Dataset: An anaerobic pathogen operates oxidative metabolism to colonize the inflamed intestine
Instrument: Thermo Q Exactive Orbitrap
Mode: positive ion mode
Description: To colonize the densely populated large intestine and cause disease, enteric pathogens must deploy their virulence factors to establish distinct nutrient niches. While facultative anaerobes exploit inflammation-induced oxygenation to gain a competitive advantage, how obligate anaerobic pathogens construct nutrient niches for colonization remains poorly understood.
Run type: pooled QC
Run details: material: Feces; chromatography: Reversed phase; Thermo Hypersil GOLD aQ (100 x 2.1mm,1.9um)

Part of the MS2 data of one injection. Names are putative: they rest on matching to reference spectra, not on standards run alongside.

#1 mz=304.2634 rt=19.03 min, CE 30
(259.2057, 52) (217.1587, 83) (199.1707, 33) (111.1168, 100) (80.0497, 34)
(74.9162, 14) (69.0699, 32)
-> Composition C20H34NO+; not identified further. Confidence 0.97.
Annotated peaks: m/z 69.0699 C5H9+; m/z 80.0497 C5H6N+; m/z 111.1168 C8H15+; m/z 217.1587 C15H21O+; m/z 259.2057 C18H27O+

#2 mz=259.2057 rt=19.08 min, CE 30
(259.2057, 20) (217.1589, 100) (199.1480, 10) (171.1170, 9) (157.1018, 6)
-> Composition C18H27O+; not identified further. Confidence 0.94.
Annotated peaks: m/z 157.1018 C12H13+; m/z 171.1170 C13H15+; m/z 199.1480 C15H19+; m/z 217.1589 C15H21O+; m/z 259.2057 C18H27O+ precursor

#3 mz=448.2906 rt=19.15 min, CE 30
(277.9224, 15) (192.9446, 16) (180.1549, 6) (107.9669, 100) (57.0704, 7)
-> No confident match or formula.

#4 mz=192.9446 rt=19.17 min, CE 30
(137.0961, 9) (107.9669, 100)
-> No annotation.

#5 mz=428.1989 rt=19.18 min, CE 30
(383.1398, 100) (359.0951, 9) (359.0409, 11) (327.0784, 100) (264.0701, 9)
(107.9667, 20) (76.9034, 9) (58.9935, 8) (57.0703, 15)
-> No annotation.

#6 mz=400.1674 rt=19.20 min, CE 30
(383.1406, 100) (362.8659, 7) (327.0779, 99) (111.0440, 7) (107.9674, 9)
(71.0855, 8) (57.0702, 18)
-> Composition C22H27NO4P+; not identified further. This ion alone may not settle the call. Confidence 0.96.
Annotated peaks: m/z 57.0702 C4H9+; m/z 71.0855 C5H11+; m/z 327.0779 C18H16O4P+; m/z 383.1406 C22H24O4P+

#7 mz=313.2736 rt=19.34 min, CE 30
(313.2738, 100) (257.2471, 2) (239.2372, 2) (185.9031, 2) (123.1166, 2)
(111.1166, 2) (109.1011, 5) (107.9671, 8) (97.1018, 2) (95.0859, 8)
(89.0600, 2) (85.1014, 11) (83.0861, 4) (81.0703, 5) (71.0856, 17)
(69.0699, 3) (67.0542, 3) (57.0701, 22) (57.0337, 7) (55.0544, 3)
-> Composition C19H37O3+; not identified further. Confidence 1.00.
Annotated peaks: m/z 55.0544 C4H7+; m/z 57.0337 C3H5O+; m/z 57.0701 C4H9+; m/z 67.0542 C5H7+; m/z 69.0699 C5H9+; m/z 71.0856 C5H11+; m/z 81.0703 C6H9+; m/z 83.0861 C6H11+; m/z 85.1014 C6H13+; m/z 95.0859 C7H11+; m/z 97.1018 C7H13+; m/z 109.1011 C8H13+; m/z 111.1166 C8H15+; m/z 123.1166 C9H15+; m/z 239.2372 C16H31O+; m/z 257.2471 C16H33O2+; m/z 313.2738 C19H37O3+ precursor

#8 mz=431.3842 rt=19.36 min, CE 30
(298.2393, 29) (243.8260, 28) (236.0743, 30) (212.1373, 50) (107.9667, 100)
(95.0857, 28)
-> Unassigned.

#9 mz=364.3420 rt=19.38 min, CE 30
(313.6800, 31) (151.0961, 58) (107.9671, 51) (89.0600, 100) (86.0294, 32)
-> No annotation.

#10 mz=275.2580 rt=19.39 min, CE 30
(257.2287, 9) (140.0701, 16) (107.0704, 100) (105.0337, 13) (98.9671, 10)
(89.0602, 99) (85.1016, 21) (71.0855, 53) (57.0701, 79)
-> Composition C16H35O3+; not identified further. Confidence 1.00.
Annotated peaks: m/z 57.0701 C4H9+; m/z 71.0855 C5H11+; m/z 85.1016 C6H13+; m/z 107.0704 C4H11O3+

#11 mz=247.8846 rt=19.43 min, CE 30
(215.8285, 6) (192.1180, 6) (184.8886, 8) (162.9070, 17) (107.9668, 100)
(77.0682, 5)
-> No confident match or formula.

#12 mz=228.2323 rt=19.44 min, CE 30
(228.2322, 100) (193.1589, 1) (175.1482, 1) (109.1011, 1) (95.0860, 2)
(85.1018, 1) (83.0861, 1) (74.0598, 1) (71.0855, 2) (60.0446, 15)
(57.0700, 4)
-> Composition C14H30NO+; not identified further. Confidence 0.99.
Annotated peaks: m/z 57.0700 C4H9+; m/z 60.0446 C2H6NO+; m/z 71.0855 C5H11+; m/z 74.0598 C3H8NO+; m/z 83.0861 C6H11+; m/z 85.1018 C6H13+; m/z 95.0860 C7H11+; m/z 109.1011 C8H13+; m/z 228.2322 C14H30NO+ precursor
Possible structures for C14H29NO [M+H]+ (probability): 13% N-dodecylacetamide, CCCCCCCCCCCCNC(C)=O; 87% something else

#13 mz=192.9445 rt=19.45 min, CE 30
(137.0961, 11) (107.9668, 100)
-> No confident match or formula.

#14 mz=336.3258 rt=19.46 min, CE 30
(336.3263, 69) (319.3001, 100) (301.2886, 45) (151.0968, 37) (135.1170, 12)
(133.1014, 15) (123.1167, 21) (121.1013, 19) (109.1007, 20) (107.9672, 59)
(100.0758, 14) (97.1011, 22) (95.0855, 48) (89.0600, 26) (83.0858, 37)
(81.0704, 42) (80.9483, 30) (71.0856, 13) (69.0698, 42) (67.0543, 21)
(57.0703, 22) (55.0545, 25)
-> Composition C22H42NO+; not identified further. Confidence 0.98.
Annotated peaks: m/z 55.0545 C4H7+; m/z 57.0703 C4H9+; m/z 67.0543 C5H7+; m/z 69.0698 C5H9+; m/z 71.0856 C5H11+; m/z 81.0704 C6H9+; m/z 83.0858 C6H11+; m/z 95.0855 C7H11+; m/z 97.1011 C7H13+; m/z 100.0758 C5H10NO+; m/z 109.1007 C8H13+; m/z 121.1013 C9H13+; m/z 123.1167 C9H15+; m/z 133.1014 C10H13+; m/z 135.1170 C10H15+; m/z 301.2886 C22H37+; m/z 319.3001 C22H39O+; m/z 336.3263 C22H42NO+ precursor

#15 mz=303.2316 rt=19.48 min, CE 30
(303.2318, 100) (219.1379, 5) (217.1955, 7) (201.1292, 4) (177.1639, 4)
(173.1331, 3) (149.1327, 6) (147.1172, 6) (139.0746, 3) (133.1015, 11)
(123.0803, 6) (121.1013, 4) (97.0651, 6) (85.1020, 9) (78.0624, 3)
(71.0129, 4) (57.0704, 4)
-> Composition C20H31O2+; not identified further. Confidence 0.99.
Annotated peaks: m/z 57.0704 C4H9+; m/z 71.0129 C3H3O2+; m/z 85.1020 C6H13+; m/z 97.0651 C6H9O+; m/z 121.1013 C9H13+; m/z 123.0803 C8H11O+; m/z 133.1015 C10H13+; m/z 139.0746 C8H11O2+; m/z 147.1172 C11H15+; m/z 149.1327 C11H17+; m/z 173.1331 C13H17+; m/z 177.1639 C13H21+; m/z 217.1955 C16H25+; m/z 219.1379 C14H19O2+; m/z 303.2318 C20H31O2+ precursor

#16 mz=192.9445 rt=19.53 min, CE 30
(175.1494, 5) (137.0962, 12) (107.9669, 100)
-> No confident match or formula.

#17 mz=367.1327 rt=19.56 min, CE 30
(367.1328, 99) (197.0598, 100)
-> Likely formula C25H18O3 ([M+H]+, ion C25H19O3+). Confidence 0.98.
Annotated peaks: m/z 197.0598 C13H9O2+; m/z 367.1328 C25H19O3+ precursor
Possible structures for C25H18O3 [M+H]+ (probability): 46% bis(4-phenoxyphenyl)methanone, O=C(c1ccc(Oc2ccccc2)cc1)c1ccc(Oc2ccccc2)cc1; 3% bis[4-(4-hydroxyphenyl)phenyl]methanone, O=C(c1ccc(-c2ccc(O)cc2)cc1)c1ccc(-c2ccc(O)cc2)cc1; 51% something else

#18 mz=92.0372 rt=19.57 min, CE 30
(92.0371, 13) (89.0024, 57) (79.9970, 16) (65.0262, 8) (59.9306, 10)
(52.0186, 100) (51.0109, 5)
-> No confident match or formula.

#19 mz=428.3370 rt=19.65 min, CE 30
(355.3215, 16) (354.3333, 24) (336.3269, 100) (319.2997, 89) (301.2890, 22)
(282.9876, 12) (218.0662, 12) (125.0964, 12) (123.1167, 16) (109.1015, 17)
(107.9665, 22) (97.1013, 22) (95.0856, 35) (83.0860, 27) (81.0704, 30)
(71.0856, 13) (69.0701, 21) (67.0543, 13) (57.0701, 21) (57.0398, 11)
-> Composition C24H46NO5+; not identified further. Confidence 0.96.
Annotated peaks: m/z 57.0701 C4H9+; m/z 67.0543 C5H7+; m/z 69.0701 C5H9+; m/z 71.0856 C5H11+; m/z 81.0704 C6H9+; m/z 83.0860 C6H11+; m/z 95.0856 C7H11+; m/z 97.1013 C7H13+; m/z 109.1015 C8H13+; m/z 123.1167 C9H15+; m/z 125.0964 C8H13O+; m/z 301.2890 C22H37+; m/z 319.2997 C22H39O+; m/z 336.3269 C22H42NO+; m/z 355.3215 C22H43O3+

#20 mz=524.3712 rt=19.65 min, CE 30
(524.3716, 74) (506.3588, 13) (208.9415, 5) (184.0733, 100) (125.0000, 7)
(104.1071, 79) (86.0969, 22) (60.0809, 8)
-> Level 3: LPC 18:0 | C26H54NO7P | [M+H]+.
Annotated peaks: m/z 60.0809 C3H10N+; m/z 86.0969 C5H12N+; m/z 104.1071 C5H14NO+; m/z 125.0000 C2H6O4P+; m/z 184.0733 C5H15NO4P+; m/z 524.3716 C26H55NO7P+ precursor

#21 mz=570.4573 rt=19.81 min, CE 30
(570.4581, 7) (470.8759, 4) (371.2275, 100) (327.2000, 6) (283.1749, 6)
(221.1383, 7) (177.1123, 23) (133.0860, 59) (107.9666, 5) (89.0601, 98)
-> Likely formula C29H60O9 ([M+NH4]+, ion C29H64NO9+). Likely class: Organooxygen compounds. Confidence 0.93.
Annotated peaks: m/z 89.0601 C4H9O2+; m/z 133.0860 C6H13O3+; m/z 177.1123 C8H17O4+; m/z 221.1383 C10H21O5+; m/z 283.1749 C12H27O7+; m/z 371.2275 C16H35O9+; m/z 570.4581 C29H64NO9+ precursor
Possible structures for C29H60O9 [M+NH4]+ (probability): 26% CCCCCCCCCCCC(C)OCCOCCOCCOCCOCCOCCOCCOCCO; 14% CCCCCCCCCCCCCOCCOCCOCCOCCOCCOCCOCCOCCO; 4% CCCCCCCCCCC(CC)OCCOCCOCCOCCOCCOCCOCCOCCO (in silico); 3% CCCCCCC(CCCCCC)OCCOCCOCCOCCOCCOCCOCCOCCO (in silico); 53% something else

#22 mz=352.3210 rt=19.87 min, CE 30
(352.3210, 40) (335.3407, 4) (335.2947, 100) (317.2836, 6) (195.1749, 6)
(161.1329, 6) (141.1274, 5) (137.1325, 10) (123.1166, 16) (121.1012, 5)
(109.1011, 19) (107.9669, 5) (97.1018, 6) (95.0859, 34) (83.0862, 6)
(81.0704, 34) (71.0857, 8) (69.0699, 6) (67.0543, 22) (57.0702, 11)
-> Composition C22H42NO2+; not identified further. Confidence 1.00.
Annotated peaks: m/z 57.0702 C4H9+; m/z 67.0543 C5H7+; m/z 69.0699 C5H9+; m/z 71.0857 C5H11+; m/z 81.0704 C6H9+; m/z 83.0862 C6H11+; m/z 95.0859 C7H11+; m/z 97.1018 C7H13+; m/z 109.1011 C8H13+; m/z 121.1012 C9H13+; m/z 123.1166 C9H15+; m/z 137.1325 C10H17+; m/z 141.1274 C9H17O+; m/z 161.1329 C12H17+; m/z 195.1749 C13H23O+; m/z 317.2836 C22H37O+; m/z 335.2947 C22H39O2+; m/z 352.3210 C22H42NO2+ precursor

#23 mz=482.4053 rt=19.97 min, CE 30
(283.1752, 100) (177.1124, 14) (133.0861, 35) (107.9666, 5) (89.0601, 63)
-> Likely formula C25H52O7 ([M+NH4]+, ion C25H56NO7+). Confidence 0.92.
Annotated peaks: m/z 283.1752 C12H27O7+
Possible structures for C25H52O7 [M+NH4]+ (probability): 28% CCCCCCCCCCCCCOCCOCCOCCOCCOCCOCCO; 6% CCCCCCCCCCCC(C)OCCOCCOCCOCCOCCOCCO (in silico); 66% something else

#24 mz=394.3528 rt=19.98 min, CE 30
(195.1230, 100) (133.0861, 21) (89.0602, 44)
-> Likely formula C21H44O5 ([M+NH4]+, ion C21H48NO5+). Likely class: Organooxygen compounds. Confidence 0.98.
Annotated peaks: m/z 195.1230 C8H19O5+
Possible structures for C21H44O5 [M+NH4]+ (probability): 13% 2-[2-[2-(2-tridecoxyethoxy)ethoxy]ethoxy]ethanol, CCCCCCCCCCCCCOCCOCCOCCOCCO; 6% 2-[2-[2-(2-tridecan-7-yloxyethoxy)ethoxy]ethoxy]ethanol, CCCCCCC(CCCCCC)OCCOCCOCCOCCO; 4% CCCCCCCCCCCC(C)OCCOCCOCCOCCO (in silico); 77% something else

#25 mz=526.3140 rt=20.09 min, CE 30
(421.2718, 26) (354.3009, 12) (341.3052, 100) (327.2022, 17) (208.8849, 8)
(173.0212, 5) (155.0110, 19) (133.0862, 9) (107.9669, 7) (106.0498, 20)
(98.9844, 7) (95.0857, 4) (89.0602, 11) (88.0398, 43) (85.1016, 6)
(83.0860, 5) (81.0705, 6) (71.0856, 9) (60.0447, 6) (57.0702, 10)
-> C24H48NO9P, [M+H]+: LPS 18:0 or an isomer (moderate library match). Branching and the place of the chain on the backbone are not determined.
Annotated peaks: m/z 95.0857 C7H11+; m/z 98.9844 H4O4P+; m/z 106.0498 C3H8NO3+; m/z 133.0862 C6H13O3+; m/z 155.0110 C3H8O5P+; m/z 173.0212 C3H10O6P+; m/z 341.3052 C21H41O3+; m/z 354.3009 C21H40NO3+; m/z 421.2718 C21H42O6P+
